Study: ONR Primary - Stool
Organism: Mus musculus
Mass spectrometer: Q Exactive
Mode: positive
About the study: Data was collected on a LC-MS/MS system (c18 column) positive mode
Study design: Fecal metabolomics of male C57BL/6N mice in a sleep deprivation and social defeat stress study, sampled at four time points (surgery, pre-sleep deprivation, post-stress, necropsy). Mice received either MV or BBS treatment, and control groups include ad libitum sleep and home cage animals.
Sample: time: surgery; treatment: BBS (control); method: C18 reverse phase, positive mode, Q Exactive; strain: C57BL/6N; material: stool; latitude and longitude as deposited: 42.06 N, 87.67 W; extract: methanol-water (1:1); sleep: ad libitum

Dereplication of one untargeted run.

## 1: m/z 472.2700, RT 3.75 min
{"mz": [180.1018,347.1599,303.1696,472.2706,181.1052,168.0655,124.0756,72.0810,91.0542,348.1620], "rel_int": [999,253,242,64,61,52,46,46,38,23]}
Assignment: No annotation.

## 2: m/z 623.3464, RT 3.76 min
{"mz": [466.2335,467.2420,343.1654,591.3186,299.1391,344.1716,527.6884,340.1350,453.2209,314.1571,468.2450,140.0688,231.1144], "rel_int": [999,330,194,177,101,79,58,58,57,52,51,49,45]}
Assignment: Unassigned.

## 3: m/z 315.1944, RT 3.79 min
{"mz": [315.1959,123.0440,269.1903,133.0647,81.0699,95.0856,105.0699,224.1434,227.1182,242.1537,297.1846,131.0854,107.0485,93.0695,147.0804,107.0857,121.1010,161.1326,173.1324,159.1167,297.2203,121.0651,255.1151,149.0595,147.1160,201.1272,119.0855,149.0959,135.0807,145.1010,175.1114,251.1785,297.1121,269.1287,86.0961,243.1562], "rel_int": [999,946,492,340,283,278,273,271,168,164,162,150,138,135,134,130,129,126,125,123,120,119,117,114,113,109,108,98,94,84,84,83,80,79,77,70], "assignment": ["precursor","C7H7O2+ (loss of C13H20O)","C19H25O+ (loss of CH2O2)","C9H9O+ (loss of C11H18O2)","C6H9+","C7H11+","C8H9+","","","","C20H25O2+ (loss of H2O)","C10H11+ (loss of C10H16O3)","C7H7O+","C7H9+","C10H11O+ (loss of C10H16O2)","C8H11+","C9H13+ (loss of C11H14O3)","C12H17+ (loss of C8H10O3)","C13H17+ (loss of C7H10O3)","C12H15+ (loss of C8H12O3)","","C8H9O+ (loss of C12H18O2)","","C9H9O2+ (loss of C11H18O)","C11H15+ (loss of C9H12O3)","C14H17O+ (loss of C6H10O2)","C9H11+ (loss of C11H16O3)","C10H13O+ (loss of C10H14O2)","C9H11O+ (loss of C11H16O2)","C11H13+ (loss of C9H14O3)","C12H15O+ (loss of C8H12O2)","C19H23+ (loss of CH2O2 + H2O)","","","",""]}
Assignment: Ion formula probably C20H27O3+. Estimated probability 0.82.

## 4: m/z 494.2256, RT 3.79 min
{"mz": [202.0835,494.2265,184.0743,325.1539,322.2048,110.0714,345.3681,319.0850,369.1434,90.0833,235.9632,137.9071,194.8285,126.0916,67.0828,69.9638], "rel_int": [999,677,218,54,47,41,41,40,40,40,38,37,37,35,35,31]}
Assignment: No confident match or formula.

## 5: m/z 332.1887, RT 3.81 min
{"mz": [219.1379,255.1586,173.1324,237.1484,201.1271,191.1428,95.0854,315.1618,209.1536,149.1325,81.0700,121.0647,135.0803,159.1167,93.0698,183.1161,131.0854,332.1889,109.1011,107.0856,177.1274,67.0546,117.0697,79.0543,119.0855,287.1304,195.1382,123.0804,107.0490,220.1413,133.1011,91.0542,105.0697,147.1164,157.1012,121.1010], "rel_int": [999,776,727,693,495,445,354,329,326,320,314,222,211,211,194,161,157,148,136,126,112,110,108,97,94,88,88,83,80,79,77,77,73,72,70,68], "assignment": ["C14H19O2+ (loss of C2H11NO2S)","C14H23O4+ (loss of C2H7NS)","C13H17+ (loss of C3H13NO4S)","C14H21O3+ (loss of C2H9NOS)","C14H17O+ (loss of C2H13NO3S)","C13H19O+ (loss of C3H11NO3S)","C7H11+","C16H27O4S+ (loss of NH3)","C13H21O2+ (loss of C3H9NO2S)","C11H17+ (loss of C5H13NO4S)","C6H9+","C8H9O+","C9H11O+ (loss of C7H19NO3S)","C12H15+ (loss of C4H15NO4S)","C7H9+","C14H15+ (loss of C2H15NO4S)","C10H11+","precursor","C8H13+","C8H11+","C12H17O+ (loss of C4H13NO3S)","C5H7+","C9H9+","C6H7+","C9H11+","C14H23O4S+ (loss of C2H7N)","C12H19O2+ (loss of C4H11NO2S)","C8H11O+","C7H7O+","","C10H13+ (loss of C6H17NO4S)","C7H7+","C8H9+","C11H15+ (loss of C5H15NO4S)","C12H13+ (loss of C4H17NO4S)","C9H13+"]}
Assignment: Ion formula C16H30NO4S+; adduct and structure open. Estimated probability 0.90.

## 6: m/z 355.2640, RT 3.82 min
{"mz": [355.2635,81.0702,213.1636,199.1473,107.0855,159.1167,95.0854,105.0698,93.0699,133.1011,145.1013,121.1011,161.1326,109.1012,147.1163,227.1795,173.1323,119.0854,131.0856,185.1326,157.1014,337.2533,69.0702,143.0850,187.1490,241.1590,241.1951,149.1322,67.0543,79.0543,117.0701,85.0648,251.9931,175.1489,135.1176,227.1417], "rel_int": [999,122,109,106,94,93,91,89,83,83,82,77,74,71,67,59,59,37,32,32,29,27,26,24,23,23,22,21,20,20,20,19,18,18,18,17], "assignment": ["precursor","C6H9+","C16H21+ (loss of C8H14O2)","C15H19+ (loss of C9H16O2)","C8H11+","C12H15+ (loss of C12H20O2)","C7H11+","C8H9+","C7H9+","C10H13+","C11H13+","C9H13+","C12H17+ (loss of C12H18O2)","C8H13+","C11H15+","C17H23+ (loss of C7H12O2)","C13H17+ (loss of C11H18O2)","C9H11+","C10H11+","C14H17+ (loss of C10H18O2)","C12H13+ (loss of C12H22O2)","C24H33O+ (loss of H2O)","C5H9+","C11H11+","","C17H21O+ (loss of C7H14O)","C18H25+ (loss of C6H10O2)","C11H17+","C5H7+","C6H7+","C9H9+","C5H9O+","","C13H19+ (loss of C11H16O2)","C10H15+",""]}
Assignment: Ion formula C24H35O2+; adduct and structure open. Estimated probability 1.00.

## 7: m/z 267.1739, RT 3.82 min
{"mz": [211.1116,267.1742,209.1323,225.1274,173.0962,169.1011,249.1643,187.1120,197.0963,81.0699,212.1145,167.0851,95.0855,183.1173,207.1169,181.1012,185.0961,210.1385,155.0856,199.1115,168.0931,69.0701,193.1019,145.1012,239.1432,143.0857,195.1171,221.1326,223.1481,107.0852], "rel_int": [999,527,169,137,118,117,114,85,75,71,71,69,68,63,59,53,53,52,51,51,49,43,42,37,36,34,22,22,21,21], "assignment": ["C15H15O+ (loss of C4H8)","precursor","C16H17+ (loss of C3H6O)","C16H17O+ (loss of C3H6)","C12H13O+ (loss of C7H10)","C13H13+ (loss of C6H10O)","C19H21+ (loss of H2O)","C13H15O+ (loss of C6H8)","C14H13O+ (loss of C5H10)","C6H9+ (loss of C13H14O)","","C13H11+ (loss of C6H12O)","C7H11+ (loss of C12H12O)","C14H15+ (loss of C5H8O)","C16H15+ (loss of C3H8O)","C14H13+ (loss of C5H10O)","C13H13O+ (loss of C6H10)","","C12H11+ (loss of C7H12O)","C14H15O+ (loss of C5H8)","","C5H9+ (loss of C14H14O)","C15H13+ (loss of C4H10O)","","","","","","",""]}
Assignment: Ion formula C19H23O+; adduct and structure open. Estimated probability 0.99.

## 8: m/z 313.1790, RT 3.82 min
{"mz": [267.1739,211.1116,209.1321,173.0960,249.1636,313.1805,187.1123,268.1778,225.1281,95.0855,81.0700,197.0962,169.1010,183.1165,83.0857,143.0852,199.1117,126.0916,193.1002,295.1706,133.1013,145.1007], "rel_int": [999,444,110,102,97,89,83,76,70,60,48,45,44,43,40,40,39,23,23,22,21,21], "assignment": ["C19H23O+ (loss of CH2O2)","C15H15O+ (loss of C5H10O2)","C16H17+ (loss of C4H8O3)","C12H13O+ (loss of C8H12O2)","C19H21+ (loss of CH2O2 + H2O)","precursor","C13H15O+ (loss of C7H10O2)","","C16H17O+ (loss of C4H8O2)","C7H11+","C6H9+","C14H13O+ (loss of C6H12O2)","C13H13+ (loss of C7H12O3)","C14H15+ (loss of C6H10O3)","","","","","","","",""]}
Assignment: Ion formula C20H25O3+; adduct and structure open. Estimated probability 1.00.

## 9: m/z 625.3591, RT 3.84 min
{"mz": [468.2490,344.1727,593.3340,301.1537,343.1654,469.2515,180.1016,285.1595,329.1477,594.3342,126.0913,345.1779,83.0856,289.1542,231.1128,55.0547,245.1293,450.2386,303.1707,467.2388,408.2254,273.1582,166.0862], "rel_int": [999,896,421,339,316,165,144,124,117,93,87,83,70,68,37,33,31,30,28,28,27,24,20], "assignment": ["C26H34N3O5+ (loss of C8H15NO2)","C19H24N2O4+•","C33H45N4O6+ (loss of CH4O)","C17H21N2O3+","C19H23N2O4+","","C10H14NO2+","C17H21N2O2+","C15H23NO7+•","","C7H12NO+","","C6H11+","C16H21N2O3+","","","","","","","","",""]}
Assignment: Likely formula C34H48N4O7 ([M+H]+, ion C34H49N4O7+). Likely class: Tetrapyrroles and derivatives. Estimated probability 0.98.

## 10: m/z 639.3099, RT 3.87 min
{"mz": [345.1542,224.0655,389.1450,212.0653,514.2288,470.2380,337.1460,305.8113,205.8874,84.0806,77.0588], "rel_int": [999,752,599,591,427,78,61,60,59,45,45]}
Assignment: No annotation.

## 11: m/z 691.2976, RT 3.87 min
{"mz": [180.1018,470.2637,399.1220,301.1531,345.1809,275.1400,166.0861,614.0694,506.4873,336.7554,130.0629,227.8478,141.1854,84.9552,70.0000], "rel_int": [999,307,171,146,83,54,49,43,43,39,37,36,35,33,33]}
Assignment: No annotation.

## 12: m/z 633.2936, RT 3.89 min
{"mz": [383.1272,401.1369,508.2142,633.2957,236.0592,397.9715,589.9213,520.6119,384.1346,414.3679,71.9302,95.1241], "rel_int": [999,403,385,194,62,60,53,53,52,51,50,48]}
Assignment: Unassigned.

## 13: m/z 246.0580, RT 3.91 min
{"mz": [246.0581,228.0478,212.0702,204.0475,213.0785,176.0526,159.0801,173.0839,184.0760,229.0315,145.0647,201.0366,131.0854,186.0910,231.0339,105.0697,203.0533,107.0852,177.0551,185.1320,218.0624,157.1018,172.0759,121.1013,200.0709,199.0619,194.9056,127.8957,56.9652], "rel_int": [999,335,218,173,59,46,39,33,20,20,19,19,17,16,16,15,12,12,11,11,9,9,9,9,9,8,8,8,8], "assignment": ["precursor","C13H10NOS+ (loss of H2O)","C13H10NO2+ (loss of H2S)","C11H10NOS+ (loss of C2H2O)","C13H11NO2+•","C10H10NS+ (loss of C3H2O2)","C11H11O+ (loss of C2HNOS)","","C12H10NO+ (loss of CH2OS)","C13H9O2S+ (loss of NH3)","C10H9O+ (loss of C3H3NOS)","C12H9OS+ (loss of CH3NO)","C10H11+ (loss of C3HNO2S)","C12H12NO+ (loss of COS)","","C8H9+ (loss of C5H3NO2S)","","","","","","","","","","","","",""]}
Assignment: Likely formula C13H11NO2S ([M+H]+, ion C13H12NO2S+). Estimated probability 0.99.

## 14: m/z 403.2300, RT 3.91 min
{"mz": [403.2289,331.2082,278.1012,118.0499,218.0812,126.0912,83.0858,332.2126,385.2310,279.1062,232.0967,135.0798,119.0849,95.0853,367.2164,353.7718,105.0704,55.0548,72.0812,72.0446,72.9552,62.9225], "rel_int": [999,777,310,177,146,45,34,34,31,30,29,27,27,26,23,23,22,21,21,19,18,16], "assignment": ["precursor","C15H32NaO6+ (loss of C3H4O2)","","","","","C6H11+","","","","","","","","","","","","","","",""]}
Assignment: Likely formula C18H36O8 ([M+Na]+, ion C18H36NaO8+). Likely class: Carboxylic acids and derivatives. Estimated probability 0.91.
Candidates for C18H36O8 [M+Na]+, with the chance of each: CCC(C)COCCOCCOCCOCCOCCOCCC(=O)O 0.30; CCCCCOCCOCCOCCOCCOCCOCCC(=O)O 0.30; none of these 0.40

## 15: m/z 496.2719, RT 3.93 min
{"mz": [126.0219,335.2359,184.0729,353.2481,89.0595,371.2556,104.1069,478.2543,159.1172,95.0856,429.4498,105.0700,157.1010,109.1011,110.0708,161.1329,402.9781,84.0808,313.0771,225.1645,86.0962,183.1189], "rel_int": [999,142,124,74,59,57,55,53,51,43,43,41,38,37,37,35,35,34,32,32,28,28], "assignment": ["C2H8NO3S+","C24H31O+ (loss of C2H11NO5S)","C9H12O4+•","C24H33O2+ (loss of C2H9NO4S)","","","C5H14NO+","","C12H15+","C7H11+","","C8H9+","","","","","","","","","",""]}
Assignment: Ion formula C26H42NO6S+; adduct and structure open. Estimated probability 1.00.

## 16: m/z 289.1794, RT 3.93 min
{"mz": [289.1801,163.0752,177.0907,95.0856,105.0695,137.0600,147.1167,120.0805,161.0960,81.0700,93.0699,133.1012,159.1166,91.0545,163.0382,107.0857,159.0807,109.1009,145.1008,121.1011,109.0643,173.1320,107.0488,123.1172,228.9308,143.0853,226.9832,55.0546,131.0855,187.1112,243.1750,271.2059,67.0547,84.0807], "rel_int": [999,570,496,189,180,179,119,95,95,92,84,77,76,69,67,66,64,62,59,57,57,57,56,55,54,54,53,53,52,51,51,50,49,48], "assignment": ["precursor","C10H11O2+ (loss of C8H14O)","C11H13O2+ (loss of C7H12O)","C7H11+ (loss of C11H14O3)","C8H9+ (loss of C10H16O3)","C8H9O2+ (loss of C10H16O)","C11H15+ (loss of C7H10O3)","","C11H13O+ (loss of C7H12O2)","C6H9+","C7H9+ (loss of C11H16O3)","C10H13+ (loss of C8H12O3)","C12H15+ (loss of C6H10O3)","C7H7+ (loss of C11H18O3)","C9H7O3+ (loss of C9H18)","C8H11+ (loss of C10H14O3)","C11H11O+ (loss of C7H14O2)","C8H13+ (loss of C10H12O3)","C11H13+ (loss of C7H12O3)","C9H13+ (loss of C9H12O3)","C7H9O+ (loss of C11H16O2)","C13H17+ (loss of C5H8O3)","C7H7O+ (loss of C11H18O2)","C9H15+ (loss of C9H10O3)","","C11H11+ (loss of C7H14O3)","","C4H7+","C10H11+ (loss of C8H14O3)","C13H15O+ (loss of C5H10O2)","C17H23O+ (loss of CH2O2)","","C5H7+",""]}
Assignment: Level 4: C18H25O3+.

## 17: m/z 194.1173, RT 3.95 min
{"mz": [194.1173,135.0439,58.0656,166.1589,93.0698,81.0700,147.1167,107.0856,132.1096,175.1113,79.0542,67.0546,95.0856,110.0961,105.0696,96.0805,119.0854,91.0541,82.0652,124.1119,121.1009,84.0806,69.0701,55.0546,133.1009,149.1325,83.0854,176.1152,107.0490,137.0963,148.1203,97.0645,71.9522,135.1167,174.1561,157.1012], "rel_int": [999,622,181,156,150,131,102,91,91,89,83,82,71,63,59,58,54,51,50,49,49,46,46,45,43,40,40,35,32,30,22,21,21,21,20,20], "assignment": ["precursor","C8H7O2+ (loss of C3H9N)","C3H8N+ (loss of C8H8O2)","","C7H9+ (loss of C4H7NO2)","C6H9+ (loss of C5H7NO2)","","C8H11+ (loss of C3H5NO2)","","","C6H7+ (loss of C5H9NO2)","C5H7+ (loss of C6H9NO2)","C7H11+ (loss of C4H5NO2)","C7H12N+ (loss of C4H4O2)","C8H9+ (loss of C3H7NO2)","C6H10N+ (loss of C5H6O2)","C9H11+ (loss of C2H5NO2)","C7H7+ (loss of C4H9NO2)","C5H8N+ (loss of C6H8O2)","C8H14N+ (loss of C3H2O2)","C9H13+ (loss of C2H3NO2)","C5H10N+ (loss of C6H6O2)","C5H9+ (loss of C6H7NO2)","C4H7+ (loss of C7H9NO2)","C10H13+ (loss of CH3NO2)","","C6H11+ (loss of C5H5NO2)","","C7H7O+ (loss of C4H9NO)","C9H13O+ (loss of C2H3NO)","","","","","",""]}
Assignment: Ion formula C11H16NO2+; adduct and structure open. Estimated probability 0.99.
Candidates for C11H16NO2 [M]+, with the chance of each: (4-carboxyphenyl)methyl-trimethylazanium, C[N+](C)(C)Cc1ccc(C(=O)O)cc1 0.08; (3-carboxyphenyl)methyl-trimethylazanium, C[N+](C)(C)Cc1cccc(C(=O)O)c1 0.04; none of these 0.88

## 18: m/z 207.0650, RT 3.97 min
{"mz": [175.0389,119.0490,147.0439,91.0542,207.0653,84.9598,141.0102,147.1169,179.0700,192.0415,133.1011,164.0466,176.0426,147.0805,148.0476,161.1331,105.0335,157.0399,162.0550,105.0698,125.9863,189.1268], "rel_int": [999,851,829,383,336,144,79,67,66,56,49,45,26,25,25,25,24,24,23,22,21,21], "assignment": ["C10H7O3+ (loss of CH4O)","C8H7O+ (loss of C3H4O3)","C9H7O2+ coumaroyl acylium","C7H7+ benzyl/tropylium","precursor","","","","C10H11O3+ (loss of CO)","","","","","","","","C7H5O+ (loss of C4H6O3)","","","","",""]}
Assignment: [M+H-H2O]+ of Sinapic acid (C11H12O5); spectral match. O(C)c1cc(C=CC(=O)O)cc(OC)c1O A positional isomer or stereoisomer could give the same spectrum.
